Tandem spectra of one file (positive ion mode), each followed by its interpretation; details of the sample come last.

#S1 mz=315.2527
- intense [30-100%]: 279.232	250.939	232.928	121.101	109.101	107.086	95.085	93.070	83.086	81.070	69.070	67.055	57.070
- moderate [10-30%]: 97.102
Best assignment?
C18H35O4+; most likely C18H34O4 as [M+H]+. No structure assigned. RT = 4.4 min.
Assigned peaks: 279.232 C18H31O2+ | 121.101 C9H13+ | 109.101 C8H13+ | 107.086 C8H11+ | 97.102 C7H13+ | 95.085 C7H11+ | 93.070 C7H9+ | 83.086 C6H11+ | 81.070 C6H9+ | 69.070 C5H9+ | 67.055 C5H7+ | 57.070 C4H9+

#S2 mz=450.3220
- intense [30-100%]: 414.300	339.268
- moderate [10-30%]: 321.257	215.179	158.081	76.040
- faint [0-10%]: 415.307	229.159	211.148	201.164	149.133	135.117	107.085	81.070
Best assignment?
[M+H]+, C26H43NO5, CC(CCC(=O)NCC(=O)O)C1CCC2C3C(O)CC4CC(O)CCC4(C)C3CCC12C, Glycoursodeoxycholic acid [level 2] The isomer glycodeoxycholic acid (CC(CCC(=O)NCC(=O)O)C1CCC2C3CCC4CC(O)CCC4(C)C3CC(O)C12C) fits about as well. Belongs to Steroids and steroid derivatives. RT = 4.5 min.
Assigned peaks: 414.300 C26H40NO3+ | 339.268 C24H35O+ | 321.257 C24H33+ | 229.159 C16H21O+ | 215.179 C16H23+ | 211.148 C16H19+ | 201.164 C15H21+ | 158.081 C7H12NO3+ | 149.133 C11H17+ | 135.117 C10H15+ | 107.085 C8H11+ | 81.070 C6H9+ | 76.040 C2H6NO2+

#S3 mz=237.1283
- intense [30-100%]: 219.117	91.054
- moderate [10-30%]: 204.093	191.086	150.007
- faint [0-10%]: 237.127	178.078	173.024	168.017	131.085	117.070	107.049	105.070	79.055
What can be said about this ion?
The ion is C17H17O+. RT = 4.5 min.
Assigned peaks: 237.127 C17H17O+ (precursor) | 219.117 C17H15+ | 204.093 C16H12+• | 191.086 C15H11+ | 131.085 C10H11+ | 107.049 C7H7O+ | 105.070 C8H9+ | 91.054 C7H7+

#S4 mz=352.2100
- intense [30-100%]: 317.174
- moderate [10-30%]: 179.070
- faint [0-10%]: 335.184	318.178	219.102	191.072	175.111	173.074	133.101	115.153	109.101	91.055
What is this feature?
C19H30NO5+; most likely C19H26O5 as [M+NH4]+. No structure assigned. RT = 4.7 min.
Assigned peaks: 335.184 C19H27O5+ | 317.174 C19H25O4+ | 219.102 C13H15O3+ | 179.070 C10H11O3+

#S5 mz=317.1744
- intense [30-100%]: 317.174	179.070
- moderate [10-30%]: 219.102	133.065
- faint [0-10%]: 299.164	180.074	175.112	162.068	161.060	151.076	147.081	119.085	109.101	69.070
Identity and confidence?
The ion is C19H25O4+. RT = 4.7 min.
Assigned peaks: 317.174 C19H25O4+ (precursor) | 299.164 C19H23O3+ | 219.102 C13H15O3+ | 179.070 C10H11O3+ | 175.112 C12H15O+ | 161.060 C10H9O2+ | 151.076 C9H11O2+ | 133.065 C9H9O+ | 119.085 C9H11+ | 109.101 C8H13+ | 69.070 C5H9+

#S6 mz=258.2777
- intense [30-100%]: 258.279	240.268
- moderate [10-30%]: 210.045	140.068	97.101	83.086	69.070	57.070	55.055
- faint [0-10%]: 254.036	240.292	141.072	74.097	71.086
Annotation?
C16H36NO+; most likely C16H35NO as [M+H]+. No structure assigned. RT = 4.7 min.
Possible structures for C16H35NO [M+H]+ (probability): 1-aminohexadecan-2-ol, CCCCCCCCCCCCCCC(O)CN, p=0.13 | CCCCCCCCCCCCC(O)CCCN (in silico), p=0.03 | something else, p=0.84
Assigned peaks: 258.279 C16H36NO+ (precursor) | 240.268 C16H34N+ | 97.101 C7H13+ | 83.086 C6H11+ | 74.097 C4H12N+ | 71.086 C5H11+ | 69.070 C5H9+ | 57.070 C4H9+ | 55.055 C4H7+

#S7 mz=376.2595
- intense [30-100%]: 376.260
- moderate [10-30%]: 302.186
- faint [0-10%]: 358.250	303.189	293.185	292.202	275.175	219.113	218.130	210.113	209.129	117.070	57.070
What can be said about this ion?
The ion is C21H34N3O3+. Class: Benzene and substituted derivatives. RT = 4.7 min.
Assigned peaks: 376.260 C21H34N3O3+ (precursor) | 358.250 C21H32N3O2+ | 302.186 C17H24N3O2+ | 293.185 C16H25N2O3+ | 292.202 C16H26N3O2+ | 275.175 C16H23N2O2+ | 219.113 C12H15N2O2+ | 210.113 C11H16NO3+ | 209.129 C11H17N2O2+ | 117.070 C9H9+ | 57.070 C4H9+

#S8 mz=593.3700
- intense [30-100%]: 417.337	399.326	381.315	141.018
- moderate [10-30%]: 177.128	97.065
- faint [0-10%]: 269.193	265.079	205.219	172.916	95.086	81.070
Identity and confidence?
C33H53O9+; most likely C33H52O9 as [M+H]+. No structure assigned. Class: Steroids and steroid derivatives. RT = 4.7 min.
Assigned peaks: 417.337 C27H45O3+ | 399.326 C27H43O2+ | 381.315 C27H41O+ | 177.128 C12H17O+ | 141.018 C6H5O4+ | 97.065 C6H9O+ | 95.086 C7H11+ | 81.070 C6H9+

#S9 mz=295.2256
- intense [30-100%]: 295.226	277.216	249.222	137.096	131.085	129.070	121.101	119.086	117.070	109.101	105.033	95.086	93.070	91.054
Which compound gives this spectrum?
The ion is C18H31O3+. RT = 4.7 min.
Assigned peaks: 295.226 C18H31O3+ (precursor) | 277.216 C18H29O2+ | 249.222 C17H29O+ | 137.096 C9H13O+ | 131.085 C10H11+ | 129.070 C10H9+ | 121.101 C9H13+ | 119.086 C9H11+ | 117.070 C9H9+ | 109.101 C8H13+ | 105.033 C7H5O+ | 95.086 C7H11+ | 93.070 C7H9+ | 91.054 C7H7+

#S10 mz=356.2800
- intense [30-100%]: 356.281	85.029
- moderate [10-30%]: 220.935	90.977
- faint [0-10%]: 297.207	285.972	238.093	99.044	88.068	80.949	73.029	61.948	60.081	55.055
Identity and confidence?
CAR 13:1, C20H37NO4, [M+H]+; acylcarnitine by its class-specific fragments. RT = 4.7 min.
Assigned peaks: 356.281 C20H38NO4+ (precursor) | 297.207 C17H29O4+ | 99.044 C5H7O2+ | 85.029 C4H5O2+ | 73.029 C3H5O2+ | 60.081 C3H10N+ | 55.055 C4H7+

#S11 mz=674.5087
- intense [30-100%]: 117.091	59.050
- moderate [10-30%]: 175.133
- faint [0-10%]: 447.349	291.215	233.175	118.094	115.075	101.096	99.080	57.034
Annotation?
Best structure, with high confidence: PPG (11), CC(O)COC(C)COC(C)COC(C)COC(C)COC(C)COC(C)COC(C)COC(C)COC(C)COC(C)CO (C33H68O12, [M+NH4]+). Class: Organooxygen compounds. RT = 4.7 min.
Possible structures for C33H68O12 [M+NH4]+ (probability): PPG (11), CC(O)COC(C)COC(C)COC(C)COC(C)COC(C)COC(C)COC(C)COC(C)COC(C)COC(C)CO, p=0.94 | something else, p=0.06
Assigned peaks: 175.133 C9H19O3+ | 117.091 C6H13O2+ | 115.075 C6H11O2+ | 59.050 C3H7O+ | 57.034 C3H5O+

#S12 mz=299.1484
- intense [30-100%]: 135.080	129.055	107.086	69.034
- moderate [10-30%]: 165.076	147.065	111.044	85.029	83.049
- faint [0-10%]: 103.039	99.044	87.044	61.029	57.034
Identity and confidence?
C15H23O6+; most likely C15H22O6 as [M+H]+. No structure assigned. RT = 4.8 min.
Possible structures for C15H22O6 [M+H]+ (probability): Cc1ccc(C2OCC(O)C(C(O)C(O)CO)O2)cc1C, p=0.14 | Cc1ccc(C2OC(CO)C(O)C(C(O)CO)O2)cc1C, p=0.11 | Cc1ccc(C2OCC(O)C(C(O)C(O)CO)O2)c(C)c1, p=0.05 | something else, p=0.70
Assigned peaks: 165.076 C6H13O5+ | 147.065 C6H11O4+ | 135.080 C9H11O+ | 129.055 C6H9O3+ | 111.044 C6H7O2+ | 107.086 C8H11+ | 103.039 C4H7O3+ | 99.044 C5H7O2+ | 87.044 C4H7O2+ | 85.029 C4H5O2+ | 83.049 C5H7O+ | 69.034 C4H5O+ | 61.029 C2H5O2+ | 57.034 C3H5O+

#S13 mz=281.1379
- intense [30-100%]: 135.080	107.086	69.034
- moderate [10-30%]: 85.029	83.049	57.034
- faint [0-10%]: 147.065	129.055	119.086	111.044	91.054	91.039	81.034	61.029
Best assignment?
The ion is C15H21O5+. RT = 4.9 min.
Possible structures for C15H22O6 [M+H-H2O]+ (probability): Cc1ccc(C2OC(CO)C(O)C(C(O)CO)O2)cc1C, p=0.27 | Cc1ccc(C2OCC(O)C(C(O)C(O)CO)O2)cc1C, p=0.09 | Cc1ccc(C2OCC(O)C(C(O)C(O)CO)O2)c(C)c1, p=0.07 | something else, p=0.57
Assigned peaks: 147.065 C6H11O4+ | 135.080 C9H11O+ | 129.055 C6H9O3+ | 119.086 C9H11+ | 111.044 C6H7O2+ | 107.086 C8H11+ | 91.054 C7H7+ | 91.039 C3H7O3+ | 85.029 C4H5O2+ | 83.049 C5H7O+ | 81.034 C5H5O+ | 69.034 C4H5O+ | 61.029 C2H5O2+ | 57.034 C3H5O+

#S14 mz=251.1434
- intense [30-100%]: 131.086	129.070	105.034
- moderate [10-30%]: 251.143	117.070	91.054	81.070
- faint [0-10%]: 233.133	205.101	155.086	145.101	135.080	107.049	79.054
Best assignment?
The ion is C18H19O+. RT = 4.9 min.
Assigned peaks: 251.143 C18H19O+ (precursor) | 233.133 C18H17+ | 205.101 C16H13+ | 155.086 C12H11+ | 145.101 C11H13+ | 135.080 C9H11O+ | 131.086 C10H11+ | 129.070 C10H9+ | 117.070 C9H9+ | 107.049 C7H7O+ | 105.034 C7H5O+ | 91.054 C7H7+ | 81.070 C6H9+ | 79.054 C6H7+

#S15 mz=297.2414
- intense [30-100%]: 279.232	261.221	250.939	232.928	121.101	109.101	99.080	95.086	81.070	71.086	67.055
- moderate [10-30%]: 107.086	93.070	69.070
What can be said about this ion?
The ion is C18H33O3+. RT = 4.9 min.
Assigned peaks: 279.232 C18H31O2+ | 261.221 C18H29O+ | 121.101 C9H13+ | 109.101 C8H13+ | 107.086 C8H11+ | 99.080 C6H11O+ | 95.086 C7H11+ | 93.070 C7H9+ | 81.070 C6H9+ | 71.086 C5H11+ | 69.070 C5H9+ | 67.055 C5H7+

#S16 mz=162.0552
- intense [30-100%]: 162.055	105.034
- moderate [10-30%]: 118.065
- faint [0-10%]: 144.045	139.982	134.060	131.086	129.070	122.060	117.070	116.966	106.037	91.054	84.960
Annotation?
The ion is C9H8NO2+. RT = 4.9 min.
Possible structures (probability): 2-phenyloxazol-5(4H)-one, O=C1CN=C(c2ccccc2)O1 as [M+H]+, p=0.14 | Hippuric acid, O=C(O)CNC(=O)c1ccccc1 as [M+H-H2O]+, p=0.05 | something else, p=0.81
Assigned peaks: 162.055 C9H8NO2+ (precursor) | 144.045 C9H6NO+ | 134.060 C8H8NO+ | 118.065 C8H8N+ | 105.034 C7H5O+ | 91.054 C7H7+

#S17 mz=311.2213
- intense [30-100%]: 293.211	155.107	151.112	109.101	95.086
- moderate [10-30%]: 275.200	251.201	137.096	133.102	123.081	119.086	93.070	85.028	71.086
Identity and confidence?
The ion is C18H31O4+. RT = 5.0 min.
Assigned peaks: 293.211 C18H29O3+ | 275.200 C18H27O2+ | 251.201 C16H27O2+ | 155.107 C9H15O2+ | 151.112 C10H15O+ | 137.096 C9H13O+ | 133.102 C10H13+ | 123.081 C8H11O+ | 119.086 C9H11+ | 109.101 C8H13+ | 95.086 C7H11+ | 93.070 C7H9+ | 85.028 C4H5O2+ | 71.086 C5H11+

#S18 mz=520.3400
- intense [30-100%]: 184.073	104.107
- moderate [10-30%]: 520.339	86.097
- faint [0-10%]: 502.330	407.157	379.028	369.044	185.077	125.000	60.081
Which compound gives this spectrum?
Fragments are those of a lysophosphatidylcholine. Mass fits LPC 18:2, C26H50NO7P, as [M+H]+. RT = 5.0 min.
Assigned peaks: 520.339 C26H51NO7P+ (precursor) | 502.330 C26H49NO6P+ | 184.073 C5H15NO4P+ | 125.000 C2H6O4P+ | 104.107 C5H14NO+ | 86.097 C5H12N+

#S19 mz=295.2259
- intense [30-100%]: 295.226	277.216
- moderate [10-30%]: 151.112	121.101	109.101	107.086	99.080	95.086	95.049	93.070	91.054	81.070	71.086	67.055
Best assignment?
C18H31O3+; most likely C18H30O3 as [M+H]+. No structure assigned. RT = 5.0 min.
Assigned peaks: 295.226 C18H31O3+ (precursor) | 277.216 C18H29O2+ | 151.112 C10H15O+ | 121.101 C9H13+ | 109.101 C8H13+ | 107.086 C8H11+ | 99.080 C6H11O+ | 95.086 C7H11+ | 95.049 C6H7O+ | 93.070 C7H9+ | 91.054 C7H7+ | 81.070 C6H9+ | 71.086 C5H11+ | 67.055 C5H7+

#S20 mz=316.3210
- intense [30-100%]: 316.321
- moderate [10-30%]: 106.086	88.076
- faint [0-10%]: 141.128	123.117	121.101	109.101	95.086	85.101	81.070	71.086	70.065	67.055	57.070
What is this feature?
The ion is C19H42NO2+. Class: Fatty Acyls. RT = 5.1 min.
Assigned peaks: 316.321 C19H42NO2+ (precursor) | 141.128 C9H17O+ | 123.117 C9H15+ | 121.101 C9H13+ | 109.101 C8H13+ | 95.086 C7H11+ | 85.101 C6H13+ | 81.070 C6H9+ | 71.086 C5H11+ | 67.055 C5H7+ | 57.070 C4H9+

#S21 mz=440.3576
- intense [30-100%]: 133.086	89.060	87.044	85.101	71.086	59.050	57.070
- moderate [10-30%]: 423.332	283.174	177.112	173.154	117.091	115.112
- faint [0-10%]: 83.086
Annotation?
C22H50NO7+; most likely C22H46O7 as [M+NH4]+. No structure assigned. Class: Organooxygen compounds. RT = 5.1 min.
Possible structures for C22H46O7 [M+NH4]+ (probability): CCCCCCCCCCOCCOCCOCCOCCOCCOCCO, p=0.44 | CC(C)CCCCCCCOCCOCCOCCOCCOCCOCCO, p=0.07 | something else, p=0.49
Assigned peaks: 423.332 C22H47O7+ | 283.174 C12H27O7+ | 177.112 C8H17O4+ | 173.154 C10H21O2+ | 133.086 C6H13O3+ | 117.091 C6H13O2+ | 115.112 C7H15O+ | 89.060 C4H9O2+ | 87.044 C4H7O2+ | 85.101 C6H13+ | 83.086 C6H11+ | 71.086 C5H11+ | 59.050 C3H7O+ | 57.070 C4H9+

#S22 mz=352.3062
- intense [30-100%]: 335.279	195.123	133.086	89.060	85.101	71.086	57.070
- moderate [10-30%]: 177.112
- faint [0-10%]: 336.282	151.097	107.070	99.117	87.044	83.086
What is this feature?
C18H42NO5+; most likely C18H38O5 as [M+NH4]+. No structure assigned. Class: Organooxygen compounds. RT = 5.1 min.
Possible structures for C18H38O5 [M+NH4]+ (probability): 2-[2-[2-(2-decoxyethoxy)ethoxy]ethoxy]ethanol, CCCCCCCCCCOCCOCCOCCOCCO, p=0.37 | 2-[2-[2-[2-(8-methylnonoxy)ethoxy]ethoxy]ethoxy]ethanol, CC(C)CCCCCCCOCCOCCOCCOCCO, p=0.05 | something else, p=0.58
Assigned peaks: 335.279 C18H39O5+ | 195.123 C8H19O5+ | 151.097 C6H15O4+ | 107.070 C4H11O3+ | 99.117 C7H15+ | 85.101 C6H13+ | 83.086 C6H11+ | 71.086 C5H11+ | 57.070 C4H9+

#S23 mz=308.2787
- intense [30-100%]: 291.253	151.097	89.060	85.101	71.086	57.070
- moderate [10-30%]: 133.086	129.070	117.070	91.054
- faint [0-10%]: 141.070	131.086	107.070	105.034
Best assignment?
C16H38NO4+; most likely C16H34O4 as [M+NH4]+. No structure assigned. Class: Organooxygen compounds. RT = 5.1 min.
Possible structures for C16H34O4 [M+NH4]+ (probability): 2-[2-(2-decoxyethoxy)ethoxy]ethanol, CCCCCCCCCCOCCOCCOCCO, p=0.49 | 2-[2-[2-(8-methylnonoxy)ethoxy]ethoxy]ethanol, CC(C)CCCCCCCOCCOCCOCCO, p=0.14 | 2-[2-[2-(3-methylnonoxy)ethoxy]ethoxy]ethanol, CCCCCCC(C)CCOCCOCCOCCO, p=0.06 | 2-[2-[2-(7-methylnonoxy)ethoxy]ethoxy]ethanol, CCC(C)CCCCCCOCCOCCOCCO, p=0.04 | something else, p=0.27
Assigned peaks: 291.253 C16H35O4+ | 151.097 C6H15O4+ | 107.070 C4H11O3+ | 91.054 C7H7+ | 85.101 C6H13+ | 71.086 C5H11+ | 57.070 C4H9+

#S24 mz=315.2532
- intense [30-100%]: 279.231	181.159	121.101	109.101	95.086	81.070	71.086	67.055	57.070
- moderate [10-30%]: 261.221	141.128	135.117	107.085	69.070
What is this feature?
C18H35O4+; most likely C18H34O4 as [M+H]+. No structure assigned. RT = 5.1 min.
Assigned peaks: 279.231 C18H31O2+ | 261.221 C18H29O+ | 181.159 C12H21O+ | 141.128 C9H17O+ | 135.117 C10H15+ | 121.101 C9H13+ | 109.101 C8H13+ | 107.085 C8H11+ | 95.086 C7H11+ | 81.070 C6H9+ | 71.086 C5H11+ | 69.070 C5H9+ | 67.055 C5H7+ | 57.070 C4H9+

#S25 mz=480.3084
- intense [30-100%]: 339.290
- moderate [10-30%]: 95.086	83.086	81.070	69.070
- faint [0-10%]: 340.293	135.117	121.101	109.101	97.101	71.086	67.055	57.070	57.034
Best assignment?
Lipid: LPE 18:1 (C23H46NO7P, [M+H]+). RT = 5.1 min.
Assigned peaks: 339.290 C21H39O3+ | 135.117 C10H15+ | 121.101 C9H13+ | 109.101 C8H13+ | 97.101 C7H13+ | 95.086 C7H11+ | 83.086 C6H11+ | 81.070 C6H9+ | 71.086 C5H11+ | 69.070 C5H9+ | 67.055 C5H7+ | 57.070 C4H9+ | 57.034 C3H5O+

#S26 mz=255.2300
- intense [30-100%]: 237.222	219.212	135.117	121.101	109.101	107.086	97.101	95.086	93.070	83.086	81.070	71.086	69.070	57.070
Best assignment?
The ion is C16H31O2+. Class: Fatty Acyls. RT = 5.1 min.
Assigned peaks: 237.222 C16H29O+ | 219.212 C16H27+ | 135.117 C10H15+ | 121.101 C9H13+ | 109.101 C8H13+ | 107.086 C8H11+ | 97.101 C7H13+ | 95.086 C7H11+ | 93.070 C7H9+ | 83.086 C6H11+ | 81.070 C6H9+ | 71.086 C5H11+ | 69.070 C5H9+ | 57.070 C4H9+

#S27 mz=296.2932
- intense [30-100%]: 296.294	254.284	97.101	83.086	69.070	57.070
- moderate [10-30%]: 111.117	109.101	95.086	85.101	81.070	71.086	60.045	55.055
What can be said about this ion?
The ion is C19H38NO+. RT = 5.2 min.
Assigned peaks: 296.294 C19H38NO+ (precursor) | 254.284 C17H36N+ | 111.117 C8H15+ | 109.101 C8H13+ | 97.101 C7H13+ | 95.086 C7H11+ | 85.101 C6H13+ | 83.086 C6H11+ | 81.070 C6H9+ | 71.086 C5H11+ | 69.070 C5H9+ | 60.045 C2H6NO+ | 57.070 C4H9+ | 55.055 C4H7+

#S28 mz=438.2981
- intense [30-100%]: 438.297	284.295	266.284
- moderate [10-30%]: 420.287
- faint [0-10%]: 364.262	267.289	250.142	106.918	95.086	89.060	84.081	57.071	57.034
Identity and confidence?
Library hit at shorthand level: LPE O-16:1 | C21H44NO6P | [M+H]+. (ether lysophosphatidylethanolamine). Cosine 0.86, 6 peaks. RT = 5.2 min.
Assigned peaks: 438.297 C21H45NO6P+ (precursor) | 420.287 C21H43NO5P+ | 364.262 C18H39NO4P+ | 284.295 C18H38NO+ | 266.284 C18H36N+ | 95.086 C7H11+ | 84.081 C5H10N+

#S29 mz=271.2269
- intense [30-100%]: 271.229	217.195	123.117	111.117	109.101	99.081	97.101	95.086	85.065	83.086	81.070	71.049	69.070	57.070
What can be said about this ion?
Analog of FA 18:2;O; mass difference -26.0157, -C2H2. Likely C16H30O3, observed as [M+H]+. Probably C2H2 fewer; the site is not known. The scaffold is a hypothesis. RT = 5.2 min.
Assigned peaks: 271.229 C16H31O3+ (precursor) | 217.195 C16H25+ | 123.117 C9H15+ | 111.117 C8H15+ | 109.101 C8H13+ | 99.081 C6H11O+ | 97.101 C7H13+ | 95.086 C7H11+ | 85.065 C5H9O+ | 83.086 C6H11+ | 81.070 C6H9+ | 71.049 C4H7O+ | 69.070 C5H9+ | 57.070 C4H9+

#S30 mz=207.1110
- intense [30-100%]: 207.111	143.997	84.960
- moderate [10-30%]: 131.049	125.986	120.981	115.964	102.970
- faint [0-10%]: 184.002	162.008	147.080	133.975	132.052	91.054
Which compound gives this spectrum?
Unknown. RT = 5.2 min

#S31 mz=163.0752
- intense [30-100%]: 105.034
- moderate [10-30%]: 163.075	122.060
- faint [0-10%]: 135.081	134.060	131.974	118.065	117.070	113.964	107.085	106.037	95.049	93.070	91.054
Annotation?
The ion is C10H11O2+. RT = 5.3 min.
Possible structures for C10H10O2 [M+H]+ (probability): Benzoylacetone, CC(=O)CC(=O)c1ccccc1, p=0.48 | Allyl benzoate, C=CCOC(=O)c1ccccc1, p=0.10 | something else, p=0.42
Assigned peaks: 163.075 C10H11O2+ (precursor) | 135.081 C9H11O+ | 117.070 C9H9+ | 105.034 C7H5O+ | 91.054 C7H7+

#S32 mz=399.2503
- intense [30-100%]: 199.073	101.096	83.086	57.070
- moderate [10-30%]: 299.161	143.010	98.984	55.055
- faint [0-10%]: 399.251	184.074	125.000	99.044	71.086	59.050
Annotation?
Best structure, with high confidence: Tri(butoxyethyl)phosphate, CCCCOCCOP(=O)(OCCOCCCC)OCCOCCCC (C18H39O7P, [M+H]+). Class: Organic phosphoric acids and derivatives. RT = 5.3 min.
Possible structures for C18H39O7P [M+H]+ (probability): Tri(butoxyethyl)phosphate, CCCCOCCOP(=O)(OCCOCCCC)OCCOCCCC, p=0.97 | something else, p=0.03
Assigned peaks: 399.251 C18H40O7P+ (precursor) | 299.161 C12H28O6P+ from *OP(=O)(OCCOCCCC)OCCOCCCC | 199.073 C6H16O5P+ | 143.010 C2H8O5P+ | 125.000 C2H6O4P+ | 101.096 C6H13O+ from *CCOCCCC | 99.044 C5H7O2+ | 98.984 H4O4P+ | 83.086 C6H11+ | 71.086 C5H11+ | 59.050 C3H7O+ | 57.070 C4H9+ from *CCCC | 55.055 C4H7+

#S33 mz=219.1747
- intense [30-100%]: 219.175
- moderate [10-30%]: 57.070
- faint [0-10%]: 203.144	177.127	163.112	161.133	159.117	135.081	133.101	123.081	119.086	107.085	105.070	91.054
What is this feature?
The ion is C15H23O+. RT = 5.3 min.
Assigned peaks: 219.175 C15H23O+ (precursor) | 203.144 C14H19O+ | 177.127 C12H17O+ | 163.112 C11H15O+ | 161.133 C12H17+ | 159.117 C12H15+ | 135.081 C9H11O+ | 133.101 C10H13+ | 123.081 C8H11O+ | 119.086 C9H11+ | 107.085 C8H11+ | 105.070 C8H9+ | 91.054 C7H7+ | 57.070 C4H9+

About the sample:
Organism: Homo sapiens
MS platform: Q Exactive
Preparation in this study: Dry swabs extracted with ethanol-water (9:1) or methanol for urine, with sulfa drug internal standards; reverse-phase C18 LC-MS, positive electrospray, Q Exactive.
Sample: clinical group: healthy; method: C18 positive ESI, Q Exactive; material: urine; extract: methanol
Project: Amerindians UrbanizationGradient
